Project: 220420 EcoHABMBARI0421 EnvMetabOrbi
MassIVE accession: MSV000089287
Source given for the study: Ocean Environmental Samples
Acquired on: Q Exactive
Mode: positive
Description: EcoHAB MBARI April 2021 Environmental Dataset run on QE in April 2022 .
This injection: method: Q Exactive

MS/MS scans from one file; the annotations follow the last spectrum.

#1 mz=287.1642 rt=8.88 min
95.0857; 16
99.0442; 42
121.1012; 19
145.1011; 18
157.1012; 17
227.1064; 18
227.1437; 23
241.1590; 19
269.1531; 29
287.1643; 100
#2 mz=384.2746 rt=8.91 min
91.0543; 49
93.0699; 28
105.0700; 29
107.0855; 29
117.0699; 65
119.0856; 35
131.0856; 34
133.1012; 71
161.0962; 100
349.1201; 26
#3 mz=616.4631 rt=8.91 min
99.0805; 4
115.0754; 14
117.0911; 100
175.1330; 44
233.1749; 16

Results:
1 (287.1642): Composition C18H23O3+; not identified further. Estimated probability 0.99.
Peak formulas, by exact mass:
- 95.0857 = C7H11+
- 99.0442 = C5H7O2+
- 121.1012 = C9H13+
- 145.1011 = C11H13+
- 157.1012 = C12H13+
- 227.1064 = C15H15O2+
- 227.1437 = C16H19O+
- 241.1590 = C17H21O+
- 269.1531 = C18H21O2+
- 287.1643 = C18H23O3+ (precursor)
2 (384.2746): C21H38NO5+; most likely C21H34O5 as [M+NH4]+. No structure assigned.
Peak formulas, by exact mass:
- 91.0543 = C7H7+
- 93.0699 = C7H9+
- 105.0700 = C8H9+
- 107.0855 = C8H11+
- 117.0699 = C9H9+
- 119.0856 = C9H11+
- 131.0856 = C10H11+
- 133.1012 = C10H13+
- 161.0962 = C11H13O+
3 (616.4631): [M+NH4]+ of C30H62O11: PPG (10), CC(O)COC(C)COC(C)COC(C)COC(C)COC(C)COC(C)COC(C)COC(C)COC(C)CO, or an isomer much like it. Likely class: Organooxygen compounds. Estimated probability 0.95.
Chance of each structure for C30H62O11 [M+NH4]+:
- PPG (10), CC(O)COC(C)COC(C)COC(C)COC(C)COC(C)COC(C)COC(C)COC(C)COC(C)CO (0.48)
- CC(O)COC(C)COC(C)COC(C)COC(C)COCC(C)OCC(C)OCC(C)OCC(C)OCC(C)O (0.10)
- other (0.42)
Peak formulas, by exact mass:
- 99.0805 = C6H11O+
- 115.0754 = C6H11O2+
- 117.0911 = C6H13O2+
- 175.1330 = C9H19O3+
- 233.1749 = C12H25O4+
